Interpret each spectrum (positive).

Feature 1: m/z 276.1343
big peaks (over 25%): 120.0811 [C8H10N+], 231.1127 [C13H15N2O2+] | mid-size peaks (5 to 25%): 84.0450 [C4H6NO+], 91.0548 [C7H7+], 186.0916 [C12H12NO+], 189.0660 [C10H9N2O2+], 259.1079 [C14H15N2O3+]
Assignment: The ion is C14H18N3O3+. RT 68 s.
Ranked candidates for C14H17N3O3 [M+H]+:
Cyclo(S-Phe-S-Gln), NC(=O)CCC1NC(=O)C(Cc2ccccc2)NC1=O (0.30)
none of these (0.70)

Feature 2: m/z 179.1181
big peaks (over 25%): 82.0658 [C5H8N+], 179.1180 [precursor] | mid-size peaks (5 to 25%): 151.1231 [C9H15N2+] | small peaks (up to 5%): 55.0550 [C4H7+]
Assignment: The ion is C10H15N2O+. RT 86 s.

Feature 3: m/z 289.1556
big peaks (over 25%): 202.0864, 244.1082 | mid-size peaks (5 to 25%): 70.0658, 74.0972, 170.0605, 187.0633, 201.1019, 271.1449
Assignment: Unknown. RT 59 s.

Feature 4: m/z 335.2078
big peaks (over 25%): 221.1650 [C13H21N2O+] | mid-size peaks (5 to 25%): 108.0812 [C7H10N+], 136.0759 [C8H10NO+], 178.1228 [C11H16NO+], 193.1701 [C12H21N2+], 249.1599 [C14H21N2O2+], 318.1815 [C17H24N3O3+]
Assignment: Ion formula probably C17H27N4O3+. RT 89 s.

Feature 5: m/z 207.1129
big peaks (over 25%): 165.0659 [C8H9N2O2+], 179.1180 [C10H15N2O+], 207.1129 [precursor] | mid-size peaks (5 to 25%): 134.0683, 137.0711 [C7H9N2O+], 151.0502 [C7H7N2O2+] | small peaks (up to 5%): 162.0637, 190.0581
Assignment: The ion is C11H15N2O2+. RT 76 s.

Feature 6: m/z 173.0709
big peaks (over 25%): 173.0710 [precursor] | mid-size peaks (5 to 25%): 129.0575 [C9H7N+•], 133.0524 [C8H7NO+•], 155.0604 [C10H7N2+], 156.0683 [C10H8N2+•] | small peaks (up to 5%): 93.0578, 105.0577, 113.0349, 161.0473
Assignment: Likely formula C10H8N2O ([M+H]+, ion C10H9N2O+). RT 61 s.
Ranked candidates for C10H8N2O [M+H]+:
4-quinolylaldoxime, ON=Cc1ccnc2ccccc12 (0.18)
1-oxido-2-phenylpyrazin-1-ium, [O-][n+]1ccncc1-c1ccccc1 (0.18)
1-oxido-3-phenylpyrazin-1-ium, [O-][n+]1ccnc(-c2ccccc2)c1 (0.03)
none of these (0.61)

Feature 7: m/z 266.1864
big peaks (over 25%): 178.1228 [C11H16NO+], 221.1650 [C13H21N2O+] | mid-size peaks (5 to 25%): 108.0812 [C7H10N+], 136.0759 [C8H10NO+], 193.1702 [C12H21N2+], 223.1442 [C12H19N2O2+], 249.1600 [C14H21N2O2+], 266.1864 [precursor] | small peaks (up to 5%): 86.0971 [C5H12N+]
Assignment: Ion formula probably C14H24N3O2+. RT 85 s.

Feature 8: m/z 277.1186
big peaks (over 25%): 107.0496 [C7H7O+], 125.0712 [C6H9N2O+], 136.0759 [C8H10NO+], 153.0661 [C7H9N2O2+], 231.1129 [C13H15N2O2+], 259.1079 [C14H15N2O3+] | mid-size peaks (5 to 25%): 114.0554 [C5H8NO2+], 119.0494 [C8H7O+], 120.0811 [C8H10N+], 121.0846, 147.0442 [C9H7O2+], 203.1181 [C12H15N2O+], 232.1184, 277.1177 [precursor]
Assignment: Likely formula C14H16N2O4 ([M+H]+, ion C14H17N2O4+). RT 61 s.

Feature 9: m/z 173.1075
big peaks (over 25%): 173.1073 [precursor] | mid-size peaks (5 to 25%): 118.0654 [C8H8N+], 145.0762 [C9H9N2+], 149.9405 | small peaks (up to 5%): 90.9038, 91.0544 [C7H7+], 93.0578 [C6H7N+•], 130.0650 [C9H8N+], 131.9302, 144.0447, 144.0809 [C10H10N+], 158.0842, 159.0545
Assignment: The ion is C11H13N2+. RT 85 s.

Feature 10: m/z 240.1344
big peaks (over 25%): 127.0868 [C6H11N2O+], 240.1343 [precursor] | mid-size peaks (5 to 25%): 82.0657 [C5H8N+], 109.0764 [C6H9N2+], 110.0604 [C6H8NO+], 128.0708 [C6H10NO2+], 151.1230 [C9H15N2+], 153.0659 [C7H9N2O2+], 195.1128 [C10H15N2O2+], 196.1210 [C10H16N2O2+•], 196.1444 [C10H18N3O+], 197.1285 [C10H17N2O2+] | small peaks (up to 5%): 167.1179 [C9H15N2O+], 198.0872 [C8H12N3O3+]
Assignment: Ion formula probably C11H18N3O3+. RT 82 s.

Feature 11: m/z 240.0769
big peaks (over 25%): 120.0559 [C6H6N3+], 136.0507 [C6H6N3O+], 164.0455 [C7H6N3O2+], 240.0773 [precursor] | mid-size peaks (5 to 25%): 171.0553 [C10H7N2O+]
Assignment: Likely formula C13H9N3O2 ([M+H]+, ion C13H10N3O2+). RT 70 s.

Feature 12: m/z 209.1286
big peaks (over 25%): 124.1123 [C8H14N+], 153.1387 [C9H17N2+], 181.1336 [C10H17N2O+], 209.1285 [precursor] | mid-size peaks (5 to 25%): 111.0920 [C6H11N2+], 114.0552 [C5H8NO2+], 125.0711 [C6H9N2O+], 126.1279 [C8H16N+], 152.0581 [C7H8N2O2+•], 163.1230 [C10H15N2+] | small peaks (up to 5%): 68.0502 [C4H6N+], 70.0658 [C4H8N+], 84.0813 [C5H10N+]
Assignment: The ion is C11H17N2O2+. RT 68 s.

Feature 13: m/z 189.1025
big peaks (over 25%): 189.1022 | mid-size peaks (5 to 25%): 134.0602 [C8H8NO+], 147.0644, 161.1073 [C10H13N2+] | small peaks (up to 5%): 70.0658 [C4H8N+], 95.0608 [C5H7N2+], 116.0529, 119.0688, 144.0478, 145.0850, 146.0600 [C9H8NO+], 160.0996 [C10H12N2+•], 171.0915 [C11H11N2+], 172.0396
Assignment: The ion is C11H13N2O+. RT 60 s.

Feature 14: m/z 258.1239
big peaks (over 25%): 120.0811 [C8H10N+], 230.1289 [C13H16N3O+], 258.1237 [precursor] | mid-size peaks (5 to 25%): 84.0450 [C4H6NO+], 91.0548 [C7H7+], 111.0557 [C5H7N2O+], 147.0918 [C9H11N2+], 160.0757 [C10H10NO+], 167.0691, 175.0868 [C10H11N2O+], 186.0913 [C12H12NO+], 187.0867 [C11H11N2O+], 213.1023 [C13H13N2O+], 241.0971 [C14H13N2O2+]
Assignment: The ion is C14H16N3O2+. RT 76 s.

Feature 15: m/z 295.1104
big peaks (over 25%): 231.1129 [C13H15N2O2+] | mid-size peaks (5 to 25%): 91.0547 [C7H7+], 175.0868 [C10H11N2O+], 186.0915 [C12H12NO+], 203.1178 [C12H15N2O+], 247.1078 [C13H15N2O3+] | small peaks (up to 5%): 84.0450 [C4H6NO+], 130.0653 [C9H8N+]
Assignment: Likely formula C14H18N2O3S ([M+H]+, ion C14H19N2O3S+). RT 69 s.

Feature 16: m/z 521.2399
big peaks (over 25%): 70.0658 [C4H8N+], 136.0758 [C8H10NO+], 261.1236 [C14H17N2O3+] | mid-size peaks (5 to 25%): 107.0495 [C7H7O+], 155.0813 [C7H11N2O2+], 233.1287 [C13H17N2O2+]
Assignment: The ion is C28H33N4O6+. RT 66 s.

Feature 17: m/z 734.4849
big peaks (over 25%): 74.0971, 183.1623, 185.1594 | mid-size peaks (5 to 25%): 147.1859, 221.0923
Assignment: Unknown. RT 83 s.

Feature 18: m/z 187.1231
big peaks (over 25%): 160.1122 [C11H14N+], 170.0965 [C12H12N+], 187.1233 [precursor] | mid-size peaks (5 to 25%): 70.0658 [C4H8N+]
Assignment: The ion is C12H15N2+. RT 87 s.

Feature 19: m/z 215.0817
big peaks (over 25%): 113.0349 [C4H5N2O2+], 187.1231 | mid-size peaks (5 to 25%): 95.0245 [C4H3N2O+], 121.0399 [C6H5N2O+], 170.0965, 197.1075, 215.0825 [precursor] | small peaks (up to 5%): 113.0710
Assignment: Likely formula C12H10N2O2 ([M+H]+, ion C12H11N2O2+). RT 79 s.
Ranked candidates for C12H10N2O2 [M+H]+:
O=C(C=Cc1ccc(O)cc1)c1cnc[nH]1 (in silico) (0.16)
none of these (0.84)

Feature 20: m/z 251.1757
big peaks (over 25%): 86.0970 [C5H12N+], 121.0651 [C8H9O+] | mid-size peaks (5 to 25%): 138.0915 [C8H12NO+] | small peaks (up to 5%): 69.0706 [C5H9+]
Assignment: Likely formula C14H22N2O2 ([M+H]+, ion C14H23N2O2+). RT 85 s.

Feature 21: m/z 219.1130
big peaks (over 25%): 120.0810 [C8H10N+] | mid-size peaks (5 to 25%): 72.0451 [C3H6NO+], 146.0966 [C10H12N+], 174.0914 [C11H12NO+], 191.1180 [C11H15N2O+], 219.1128 [precursor]
Assignment: The ion is C12H15N2O2+. RT 84 s.
Ranked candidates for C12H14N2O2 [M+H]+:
Cyclo(L-Phe-Ala), CC1NC(=O)C(Cc2ccccc2)NC1=O (0.46)
none of these (0.54)

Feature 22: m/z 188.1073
big peaks (over 25%): 146.0602 [C9H8NO+], 188.1070 [precursor] | mid-size peaks (5 to 25%): 118.0655 [C8H8N+], 144.0809 [C10H10N+], 186.0919 | small peaks (up to 5%): 107.0491 [C7H7O+], 142.0650 [C10H8N+], 143.0729, 145.0649 [C10H9O+], 160.0752 [C10H10NO+], 167.0557, 170.0602, 170.0966 [C12H12N+]
Assignment: The ion is C12H14NO+. RT 61 s.

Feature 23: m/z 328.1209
big peaks (over 25%): 61.0114 [C2H5S+], 75.0270 [C3H7S+], 91.0217 [C3H7OS+], 120.0811 [C8H10N+], 127.0214 [C6H7OS+], 132.0810 [C9H10N+], 145.0319 [C6H9O2S+], 162.0913 [C10H12NO+], 163.0424 [C6H11O3S+], 166.0863 [C9H12NO2+], 244.0973 [C14H14NO3+] | mid-size peaks (5 to 25%): 97.0289 [C5H5O2+], 103.0218 [C4H7OS+], 282.1157 [C14H20NO3S+]
Assignment: Likely formula C15H21NO5S ([M+H]+, ion C15H22NO5S+). Likely class: Carboxylic acids and derivatives. RT 76 s.

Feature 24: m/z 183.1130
big peaks (over 25%): 86.0970 [C5H12N+], 127.1232 [C7H15N2+], 155.1180 [C8H15N2O+] | mid-size peaks (5 to 25%): 74.0971 [C4H12N+], 84.0814 [C5H10N+], 98.0969 [C6H12N+], 99.0557 [C4H7N2O+], 183.1131 [precursor] | small peaks (up to 5%): 69.0705 [C5H9+]
Assignment: Ion formula probably C9H15N2O2+. RT 87 s.

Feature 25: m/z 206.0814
big peaks (over 25%): 133.0649 [C9H9O+], 161.0598 [C10H9O2+], 189.0546 [C11H9O3+], 206.0807 [precursor] | mid-size peaks (5 to 25%): 105.0703 [C8H9+], 107.0495 [C7H7O+], 145.0648 [C10H9O+], 160.0759 [C10H10NO+], 188.0707 [C11H10NO2+] | small peaks (up to 5%): 170.0602 [C11H8NO+]
Assignment: The ion is C11H12NO3+. RT 73 s.

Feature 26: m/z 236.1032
big peaks (over 25%): 181.0972 [C9H13N2O2+], 236.1027 [precursor] | mid-size peaks (5 to 25%): 121.0286 [C7H5O2+], 124.0392 [C6H6NO2+], 190.0977 [C10H12N3O+], 191.1175, 195.1126, 218.0924 [C11H12N3O2+], 219.8550 | small peaks (up to 5%): 96.0448 [C5H6NO+], 163.0858, 208.1082 [C10H14N3O2+], 208.1439, 219.8303
Assignment: Ion formula probably C11H14N3O3+. RT 82 s.

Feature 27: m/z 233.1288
big peaks (over 25%): 120.0811 [C8H10N+] | mid-size peaks (5 to 25%): 70.0658 [C4H8N+], 86.0606 [C4H8NO+], 131.0495 [C9H7O+], 183.1136 [C9H15N2O2+], 215.1185 [C13H15N2O+], 216.1016 [C13H14NO2+], 233.1275 [precursor] | small peaks (up to 5%): 155.1179
Assignment: Likely formula C13H16N2O2 ([M+H]+, ion C13H17N2O2+). RT 80 s.
Ranked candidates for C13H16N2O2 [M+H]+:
NC(Cc1ccccc1)C(=O)N1CCCC1=O (in silico) (0.09)
3-benzyl-1,6-dimethylpiperazine-2,5-dione, CC1C(=O)NC(Cc2ccccc2)C(=O)N1C (0.04)
none of these (0.87)

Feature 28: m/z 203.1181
big peaks (over 25%): 203.1179 [precursor] | mid-size peaks (5 to 25%): 134.0602 [C8H8NO+], 161.0711 [C9H9N2O+], 185.1075 [C12H13N2+] | small peaks (up to 5%): 86.0970, 106.0655 [C7H8N+], 188.0945 [C11H12N2O+•]
Assignment: The ion is C12H15N2O+. RT 77 s.

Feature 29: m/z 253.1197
big peaks (over 25%): 86.0970 [C5H12N+], 156.1021 [C8H14NO2+] | mid-size peaks (5 to 25%): 69.0706 [C5H9+], 88.0398 [C3H6NO2+], 128.1070 [C7H14NO+], 183.1127 [C9H15N2O2+], 235.0856
Assignment: The ion is C12H17N2O4+. Likely class: Carboxylic acids and derivatives. RT 83 s.

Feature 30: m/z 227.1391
big peaks (over 25%): 86.0970 [C5H12N+], 181.1336 [C10H17N2O+], 227.1391 [precursor] | mid-size peaks (5 to 25%): 68.0501 [C4H6N+], 70.0658 [C4H8N+], 86.0606 [C4H8NO+], 114.0553 [C5H8NO2+], 153.1387 [C9H17N2+] | small peaks (up to 5%): 113.0713 [C5H9N2O+]
Assignment: Likely formula C11H18N2O3 ([M+H]+, ion C11H19N2O3+). RT 81 s.
Ranked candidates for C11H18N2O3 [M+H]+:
CC(C)CC1NC(=O)C2C(O)CCN2C1=O (0.07)
CCC(C)C1NC(=O)C2C(O)CCN2C1=O (0.06)
CC(C)CC1N=C(O)C2CCC(O)N2C1=O (0.05)
Staphyloamide A, CCC(C)C1NC(=O)C2(O)CCCN2C1=O (0.04)
none of these (0.78)

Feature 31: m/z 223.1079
big peaks (over 25%): 82.0658 [C5H8N+], 128.0709 [C6H10NO2+], 182.1009, 195.1130 [C10H15N2O2+], 205.0974 [C11H13N2O2+], 223.1079 [precursor] | mid-size peaks (5 to 25%): 110.0605 [C6H8NO+], 121.0651 [C8H9O+], 167.1181 [C9H15N2O+], 177.1025 [C10H13N2O+], 181.0975 [C9H13N2O2+] | small peaks (up to 5%): 114.0554 [C5H8NO2+]
Assignment: Likely formula C11H14N2O3 ([M+H]+, ion C11H15N2O3+). RT 60 s.

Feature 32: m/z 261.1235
big peaks (over 25%): 68.0502 [C4H6N+], 70.0658 [C4H8N+], 86.0606 [C4H8NO+], 120.0810 [C8H10N+], 136.0758 [C8H10NO+], 215.1180 [C13H15N2O+], 261.1234 [precursor] | mid-size peaks (5 to 25%): 98.0605 [C5H8NO+], 107.0495 [C7H7O+], 125.0711 [C6H9N2O+], 155.0815 [C7H11N2O2+], 187.1231 [C12H15N2+], 233.1286 [C13H17N2O2+], 243.1129 [C14H15N2O2+]
Assignment: Likely formula C14H16N2O3 ([M+H]+, ion C14H17N2O3+). Likely class: Carboxylic acids and derivatives. RT 83 s.
Ranked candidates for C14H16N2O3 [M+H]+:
cyclo(Phe-4-Hyp), O=C1C(Cc2ccccc2)N=C(O)C2CC(O)CN12 (0.30)
cyclo(tyrosyl-prolyl), O=C1NC(Cc2ccc(O)cc2)C(=O)N2CCCC12 (0.27)
cyclo(-L-Phe-D-6-Hyp), O=C1C(Cc2ccccc2)N=C(O)C2(O)CCCN12 (0.09)
O=C1NC(Cc2ccccc2)C(=O)N2CCC(O)C12 (0.03)
none of these (0.31)

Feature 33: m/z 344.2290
big peaks (over 25%): 89.0603 [C4H9O2+], 133.0860 [C6H13O3+], 259.1088 | mid-size peaks (5 to 25%): 70.0655, 74.0971, 316.0393, 327.2001
Assignment: C14H30O8, seen as [M+NH4]+; assigned to heptaethylene glycol, OCCOCCOCCOCCOCCOCCOCCO. RT 74 s.
Ranked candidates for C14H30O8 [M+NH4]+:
heptaethylene glycol, OCCOCCOCCOCCOCCOCCOCCO (0.91)
none of these (0.09)

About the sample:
Source: Bacillus subtilis
Sample: treatment: untreated control
Study: ChemProp2-Xenobiotic Metabolism
Repository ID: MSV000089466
